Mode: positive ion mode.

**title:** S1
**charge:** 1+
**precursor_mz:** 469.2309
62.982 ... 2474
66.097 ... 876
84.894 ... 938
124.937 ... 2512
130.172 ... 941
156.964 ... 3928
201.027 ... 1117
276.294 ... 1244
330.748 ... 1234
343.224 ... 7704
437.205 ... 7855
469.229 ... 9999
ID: Unassigned. Elutes at 7.7 min.

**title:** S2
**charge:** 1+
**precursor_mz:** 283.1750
57.070 ... 885 [C4H9+]
69.070 ... 2392 [C5H9+]
71.086 ... 1421 [C5H11+]
81.070 ... 1302 [C6H9+]
83.086 ... 3610 [C6H11+]
89.060 ... 9999 [C4H9O2+ (loss of C8H18O5)]
95.086 ... 2040 [C7H11+ (loss of C5H16O7)]
97.101 ... 3071 [C7H13+ (loss of C5H14O7)]
111.081 ... 778 [C7H11O+ (loss of C5H16O6)]
111.117 ... 806 [C8H15+ (loss of C4H12O7)]
121.101 ... 1229 [C9H13+ (loss of C3H14O7)]
133.085 ... 5371 [C6H13O3+ (loss of C6H14O4)]
135.117 ... 978 [C10H15+ (loss of C2H12O7)]
208.883 ... 2280
213.889 ... 2474
218.910 ... 814
231.900 ... 6425
236.879 ... 3806
241.884 ... 3689
247.242 ... 994
259.894 ... 4182
265.252 ... 930
ID: Composition C12H27O7+; not identified further. May be an in-source fragment. Estimated probability 0.99. Elutes at 7.8 min.

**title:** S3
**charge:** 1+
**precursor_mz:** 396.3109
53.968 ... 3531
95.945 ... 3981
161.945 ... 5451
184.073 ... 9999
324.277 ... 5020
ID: Unassigned. Elutes at 6.8 min.

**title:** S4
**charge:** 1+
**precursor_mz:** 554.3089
57.034 ... 878 [C3H5O+]
57.070 ... 2401 [C4H9+]
67.055 ... 334
69.070 ... 596 [C5H9+]
71.086 ... 1993 [C5H11+]
81.070 ... 956 [C6H9+]
83.085 ... 1074 [C6H11+]
85.101 ... 1393 [C6H13+]
95.085 ... 1909 [C7H11+]
97.101 ... 536 [C7H13+]
101.023 ... 2427 [C4H5O3+]
109.101 ... 1103 [C8H13+]
123.117 ... 323
142.026 ... 5283 [C2H9NO4P+]
175.060 ... 3051 [C7H11O5+]
184.073 ... 514 [C5H15NO4P+]
239.239 ... 454
255.027 ... 270
282.279 ... 720 [C18H36NO+]
313.273 ... 4062 [C19H37O3+]
413.290 ... 9999 [C23H41O6+ (loss of C2H8NO4P)]
414.293 ... 698
ID: Composition C25H49NO10P+; not identified further. Likely class: Glycerophospholipids. Estimated probability 1.00. Elutes at 6.4 min.

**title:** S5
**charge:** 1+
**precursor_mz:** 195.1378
67.055 ... 4960 [C5H7+ (loss of C7H12O2)]
79.054 ... 3635 [C6H7+ (loss of C6H12O2)]
81.034 ... 3537 [C5H5O+ (loss of C7H14O)]
81.070 ... 9999 [C6H9+ (loss of C6H10O2)]
83.049 ... 1731 [C5H7O+ (loss of C7H12O)]
91.054 ... 2320 [C7H7+ (loss of C5H12O2)]
93.070 ... 7055 [C7H9+ (loss of C5H10O2)]
95.085 ... 5024 [C7H11+ (loss of C5H8O2)]
97.065 ... 1941 [C6H9O+ (loss of C6H10O)]
107.085 ... 3515 [C8H11+ (loss of C4H8O2)]
113.964 ... 5170
121.065 ... 2080 [C8H9O+ (loss of C4H10O)]
121.101 ... 2095 [C9H13+ (loss of C3H6O2)]
131.086 ... 1876 [C10H11+ (loss of C2H8O2)]
131.974 ... 2210
133.101 ... 2849 [C10H13+ (loss of C2H6O2)]
135.117 ... 6611 [C10H15+ (loss of C2H4O2)]
148.977 ... 2179
149.132 ... 3713 [C11H17+ (loss of CH2O2)]
159.117 ... 3029 [C12H15+ (loss of 2 H2O)]
177.127 ... 3047 [C12H17O+ (loss of H2O)]
195.138 ... 4714 [C12H19O2+ (precursor)]
ID: Composition C12H19O2+; not identified further. Estimated probability 1.00. Elutes at 6.6 min.

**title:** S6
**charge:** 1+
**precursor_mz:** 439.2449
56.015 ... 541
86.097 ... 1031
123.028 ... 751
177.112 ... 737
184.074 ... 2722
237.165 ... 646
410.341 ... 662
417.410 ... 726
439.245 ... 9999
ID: No annotation. Elutes at 6.1 min.

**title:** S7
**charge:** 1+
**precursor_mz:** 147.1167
55.055 ... 365 [C4H7+ (loss of C7H8)]
64.928 ... 754
67.055 ... 720 [C5H7+ (loss of C6H8)]
69.070 ... 356 [C5H9+ (loss of C6H6)]
79.054 ... 596 [C6H7+ (loss of C5H8)]
81.070 ... 660 [C6H9+ (loss of C5H6)]
91.054 ... 4135 [C7H7+ (loss of C4H8)]
93.070 ... 409 [C7H9+ (loss of C4H6)]
105.070 ... 6791 [C8H9+ (loss of C3H6)]
105.953 ... 412
106.073 ... 301
119.085 ... 6952 [C9H11+ (loss of C2H4)]
120.089 ... 233
123.964 ... 3642
124.015 ... 721
128.950 ... 620
130.029 ... 228
145.101 ... 279
147.117 ... 9999 [C11H15+ (precursor)]
ID: Composition C11H15+; not identified further. Estimated probability 1.00. Elutes at 6.4 min.

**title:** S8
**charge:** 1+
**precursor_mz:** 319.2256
67.055 ... 775 [C5H7+]
69.070 ... 700 [C5H9+]
79.054 ... 735 [C6H7+]
81.070 ... 1085 [C6H9+]
93.070 ... 991 [C7H9+]
95.086 ... 1162 [C7H11+]
105.070 ... 1035 [C8H9+]
109.065 ... 1251 [C7H9O+]
117.069 ... 795 [C9H9+]
119.086 ... 1172 [C9H11+]
129.886 ... 599
131.085 ... 903 [C10H11+ (loss of C10H20O3)]
145.101 ... 749 [C11H13+ (loss of C9H18O3)]
160.179 ... 636
255.212 ... 725
264.130 ... 637
301.216 ... 3957 [C20H29O2+ (loss of H2O)]
319.225 ... 9999 [C20H31O3+ (precursor)]
ID: Composition C20H31O3+; not identified further. Estimated probability 1.00. Elutes at 6.2 min.
Possible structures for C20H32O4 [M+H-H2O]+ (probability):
Prostaglandin A1, CCCCCC(O)C=CC1C=CC(=O)C1CCCCCCC(=O)O, p=0.30
CCCCCC(O)C=CC1=C(CCCCCCC(=O)O)CCC1=O, p=0.06
CCCCCC1=C(C=CC(O)CCCCCCC(=O)O)C(=O)CC1, p=0.03
something else, p=0.61

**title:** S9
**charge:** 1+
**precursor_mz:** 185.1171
55.018 ... 520 [C3H3O+ (loss of C7H14O2)]
55.055 ... 7348 [C4H7+ (loss of C6H10O3)]
67.055 ... 1431 [C5H7+ (loss of C5H10O3)]
69.034 ... 920 [C4H5O+ (loss of C6H12O2)]
69.070 ... 1340 [C5H9+ (loss of C5H8O3)]
79.054 ... 2192 [C6H7+ (loss of C4H10O3)]
81.070 ... 1752 [C6H9+ (loss of C4H8O3)]
83.086 ... 4658 [C6H11+ (loss of C4H6O3)]
86.096 ... 773
93.070 ... 930 [C7H9+ (loss of C3H8O3)]
97.101 ... 9999 [C7H13+ (loss of C3H4O3)]
107.086 ... 2907 [C8H11+ (loss of C2H6O3)]
117.070 ... 542 [C9H9+ (loss of CH8O3)]
118.967 ... 462
120.965 ... 5483
125.000 ... 582
125.096 ... 4411 [C8H13O+ (loss of C2H4O2)]
129.070 ... 493
135.080 ... 724 [C9H11O+ (loss of CH6O2)]
143.086 ... 900
143.981 ... 1301
152.955 ... 818
ID: Composition C10H17O3+; not identified further. Estimated probability 1.00. Elutes at 7.6 min.

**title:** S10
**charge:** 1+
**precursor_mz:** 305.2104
71.086 ... 4250 [C5H11+]
79.054 ... 3413 [C6H7+]
81.070 ... 4809 [C6H9+]
91.054 ... 3647 [C7H7+]
93.070 ... 6274 [C7H9+]
95.085 ... 4323 [C7H11+]
99.080 ... 3198 [C6H11O+]
105.070 ... 2705 [C8H9+]
107.049 ... 9999 [C7H7O+ (loss of C12H22O2)]
107.086 ... 3015 [C8H11+ (loss of C11H18O3)]
119.086 ... 3034 [C9H11+ (loss of C10H18O3)]
121.065 ... 2983 [C8H9O+ (loss of C11H20O2)]
131.085 ... 2568 [C10H11+ (loss of C9H18O3)]
135.080 ... 5307 [C9H11O+ (loss of C10H18O2)]
149.096 ... 4912 [C10H13O+ (loss of C9H16O2)]
151.112 ... 3103 [C10H15O+ (loss of C9H14O2)]
157.101 ... 2644 [C12H13+ (loss of C7H16O3)]
163.112 ... 4453 [C11H15O+ (loss of C8H14O2)]
175.112 ... 4668 [C12H15O+ (loss of C7H14O2)]
177.127 ... 5698 [C12H17O+ (loss of C7H12O2)]
273.185 ... 4360
305.211 ... 8686 [C19H29O3+ (precursor)]
ID: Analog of FA 18:4; mass difference +27.9949, +CO. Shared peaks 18, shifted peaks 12. That gives C19H28O3 ([M+H]+). The formula is firmer than the structure. Elutes at 6.0 min.

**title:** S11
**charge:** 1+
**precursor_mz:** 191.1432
67.055 ... 1058 [C5H7+ (loss of C8H12O)]
79.054 ... 1119 [C6H7+ (loss of C7H12O)]
81.034 ... 382 [C5H5O+ (loss of C8H14)]
81.070 ... 1202 [C6H9+ (loss of C7H10O)]
91.054 ... 1269 [C7H7+ (loss of C6H12O)]
93.070 ... 1710 [C7H9+ (loss of C6H10O)]
95.086 ... 1977 [C7H11+ (loss of C6H8O)]
105.070 ... 718 [C8H9+ (loss of C5H10O)]
107.086 ... 1736 [C8H11+ (loss of C5H8O)]
109.101 ... 389 [C8H13+ (loss of C5H6O)]
117.070 ... 2069 [C9H9+ (loss of C4H10O)]
119.086 ... 548 [C9H11+ (loss of C4H8O)]
121.064 ... 474 [C8H9O+ (loss of C5H10)]
121.101 ... 1489 [C9H13+ (loss of C4H6O)]
131.086 ... 5165 [C10H11+ (loss of C3H8O)]
133.102 ... 577 [C10H13+ (loss of C3H6O)]
135.117 ... 1189 [C10H15+ (loss of C3H4O)]
145.101 ... 1651 [C11H13+ (loss of C2H6O)]
147.117 ... 706 [C11H15+ (loss of C2H4O)]
163.148 ... 629 [C12H19+ (loss of CO)]
173.133 ... 5073 [C13H17+ (loss of H2O)]
191.143 ... 9999 [C13H19O+ (precursor)]
ID: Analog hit: b-Caryophyllene oxide | C=C1CCC2OC2(C)CCC2C1CC2(C)C | [M+H]+ | delta -30.0470 | -C2H6. (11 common, 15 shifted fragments) That gives C13H18O ([M+H]+). Treat the relationship as a lead only. Elutes at 6.4 min.

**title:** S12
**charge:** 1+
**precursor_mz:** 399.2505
55.055 ... 3786 [C4H7+]
57.070 ... 9115 [C4H9+]
59.050 ... 1111 [C3H7O+]
67.055 ... 539 [C5H7+]
83.086 ... 3095 [C6H11+]
85.029 ... 6240 [C4H5O2+]
95.085 ... 589 [C7H11+]
98.984 ... 1461 [H4O4P+]
101.096 ... 5185 [C6H13O+]
143.011 ... 926 [C2H8O5P+]
184.074 ... 2484 [C9H12O4+•]
199.073 ... 9999 [C6H16O5P+]
299.163 ... 2998 [C12H28O6P+ (loss of C6H12O)]
399.250 ... 853 [C18H40O7P+ (precursor)]
ID: Composition C18H40O7P+; not identified further. Likely class: Organic phosphoric acids and derivatives. Estimated probability 0.99. Elutes at 6.6 min.

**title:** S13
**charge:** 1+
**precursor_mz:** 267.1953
57.034 ... 2776 [C3H5O+]
67.055 ... 4050 [C5H7+]
81.070 ... 5466 [C6H9+ (loss of C10H18O3)]
83.086 ... 1772 [C6H11+ (loss of C10H16O3)]
91.054 ... 1614 [C7H7+ (loss of C9H20O3)]
93.070 ... 4927 [C7H9+ (loss of C9H18O3)]
95.086 ... 6184 [C7H11+ (loss of C9H16O3)]
107.086 ... 3915 [C8H11+ (loss of C8H16O3)]
109.065 ... 6531 [C7H9O+ (loss of C9H18O2)]
109.101 ... 1684 [C8H13+ (loss of C8H14O3)]
111.080 ... 1720 [C7H11O+ (loss of C9H16O2)]
129.070 ... 1897 [C10H9+ (loss of C6H18O3)]
133.101 ... 3595 [C10H13+ (loss of C6H14O3)]
141.070 ... 9306 [C11H9+ (loss of C5H18O3)]
155.086 ... 1815
157.101 ... 1869
169.101 ... 9999 [C13H13+ (loss of C3H14O3)]
179.143 ... 4469 [C12H19O+ (loss of C4H8O2)]
183.116 ... 6214 [C14H15+ (loss of C2H12O3)]
199.149 ... 3276 [C15H19+ (loss of CH8O3)]
220.906 ... 7566
235.169 ... 7369 [C15H23O2+ (loss of CH4O)]
ID: Composition C16H27O3+; not identified further. Estimated probability 0.98. Elutes at 6.4 min.

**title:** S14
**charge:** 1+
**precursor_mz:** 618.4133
71.086 ... 211
83.086 ... 215
86.097 ... 1230 [C5H12N+]
137.060 ... 1171 [C8H9O2+]
159.115 ... 205
172.145 ... 211
184.073 ... 9999 [C5H15NO4P+]
291.319 ... 219
318.754 ... 230
341.305 ... 276
460.421 ... 270
477.360 ... 888
508.261 ... 240
ID: [M+H]+ of PC 24:2, C32H60NO8P (rule-based lipid annotation). Elutes at 7.1 min.

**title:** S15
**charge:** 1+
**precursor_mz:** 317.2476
67.055 ... 1800 [C5H7+]
81.070 ... 1919 [C6H9+]
91.054 ... 2871 [C7H7+]
93.070 ... 1411 [C7H9+]
105.070 ... 1975 [C8H9+]
117.070 ... 2229 [C9H9+]
119.086 ... 2241 [C9H11+ (loss of C12H22O2)]
129.070 ... 1437 [C10H9+ (loss of C11H24O2)]
131.086 ... 2929 [C10H11+ (loss of C11H22O2)]
133.101 ... 2430 [C10H13+ (loss of C11H20O2)]
145.101 ... 2451 [C11H13+ (loss of C10H20O2)]
159.117 ... 1377 [C12H15+ (loss of C9H18O2)]
169.101 ... 2242 [C13H13+ (loss of C8H20O2)]
173.133 ... 1366 [C13H17+ (loss of C8H16O2)]
183.117 ... 2102
187.112 ... 1643 [C13H15O+ (loss of C8H18O)]
201.128 ... 2098 [C14H17O+ (loss of C7H16O)]
201.164 ... 1377 [C15H21+ (loss of C6H12O2)]
243.211 ... 1996 [C18H27+ (loss of C3H6O2)]
267.211 ... 2389 [C20H27+ (loss of CH6O2)]
285.221 ... 3859 [C20H29O+ (loss of CH4O)]
317.247 ... 9999 [C21H33O2+ (precursor)]
ID: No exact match. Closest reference: FA 20:4;O ([M+H-H2O]+ 303.2319), shifted by +14.0157 (+CH2). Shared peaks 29, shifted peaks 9. Ion formula C21H33O2+. Suggests one more CH2 (methylated form or homolog). Treat the relationship as a lead only. Elutes at 7.1 min.

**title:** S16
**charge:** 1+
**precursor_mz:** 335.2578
67.055 ... 3610 [C5H7+]
69.070 ... 2314 [C5H9+]
71.086 ... 2676 [C5H11+]
79.054 ... 1921 [C6H7+]
81.070 ... 4355 [C6H9+]
83.086 ... 2379 [C6H11+]
91.054 ... 2491 [C7H7+]
93.070 ... 3596 [C7H9+]
95.086 ... 4553 [C7H11+]
99.081 ... 2292 [C6H11O+]
105.070 ... 2179 [C8H9+]
107.085 ... 2986 [C8H11+]
109.101 ... 2496 [C8H13+]
119.086 ... 2888 [C9H11+]
121.101 ... 2480 [C9H13+]
131.086 ... 1748 [C10H11+]
133.101 ... 2802 [C10H13+]
145.101 ... 2098 [C11H13+ (loss of C10H22O3)]
191.143 ... 2362 [C13H19O+ (loss of C8H16O2)]
285.221 ... 2116
303.231 ... 9999
335.257 ... 5195 [C21H35O3+ (precursor)]
ID: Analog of FA 20:4; mass difference +30.0106, +CH2O. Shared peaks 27, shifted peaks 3. So [M+H]+ of C21H34O3. The scaffold is a hypothesis. Elutes at 6.9 min.

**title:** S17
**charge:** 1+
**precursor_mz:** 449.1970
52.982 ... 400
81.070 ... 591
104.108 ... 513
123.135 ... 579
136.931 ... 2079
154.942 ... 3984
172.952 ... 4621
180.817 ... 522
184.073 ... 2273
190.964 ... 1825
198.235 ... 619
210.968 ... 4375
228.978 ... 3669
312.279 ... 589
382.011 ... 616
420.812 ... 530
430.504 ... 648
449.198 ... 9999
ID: No confident match or formula. Elutes at 6.2 min.

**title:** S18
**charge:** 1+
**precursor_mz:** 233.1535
67.055 ... 654 [C5H7+ (loss of C10H14O2)]
79.055 ... 516 [C6H7+ (loss of C9H14O2)]
81.070 ... 1452 [C6H9+ (loss of C9H12O2)]
91.054 ... 602 [C7H7+ (loss of C8H14O2)]
93.070 ... 533 [C7H9+ (loss of C8H12O2)]
107.049 ... 1449 [C7H7O+ (loss of C8H14O)]
117.071 ... 594 [C9H9+ (loss of C6H12O2)]
119.086 ... 804 [C9H11+ (loss of C6H10O2)]
121.065 ... 761 [C8H9O+ (loss of C7H12O)]
121.102 ... 525 [C9H13+ (loss of C6H8O2)]
131.086 ... 580 [C10H11+ (loss of C5H10O2)]
135.080 ... 802 [C9H11O+ (loss of C6H10O)]
145.102 ... 633 [C11H13+ (loss of C4H8O2)]
147.081 ... 812 [C10H11O+ (loss of C5H10O)]
159.080 ... 527 [C11H11O+ (loss of C4H10O)]
159.117 ... 630 [C12H15+ (loss of C3H6O2)]
173.096 ... 573 [C12H13O+ (loss of C3H8O)]
173.133 ... 680 [C13H17+ (loss of C2H4O2)]
187.149 ... 790 [C14H19+ (loss of CH2O2)]
215.144 ... 822 [C15H19O+ (loss of H2O)]
217.160 ... 950
233.154 ... 9999 [C15H21O2+ (precursor)]
ID: Composition C15H21O2+; not identified further. Estimated probability 1.00. Elutes at 5.8 min.

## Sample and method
Organism or sample type: Mus musculus
MS platform: Q Exactive
Run details: method: C18 reverse phase, positive ESI, Q Exactive; material: kidney; extract: methanol-water (1:1); sex: female
Dataset: ABX 3D Mouse Plates 17-21
Repository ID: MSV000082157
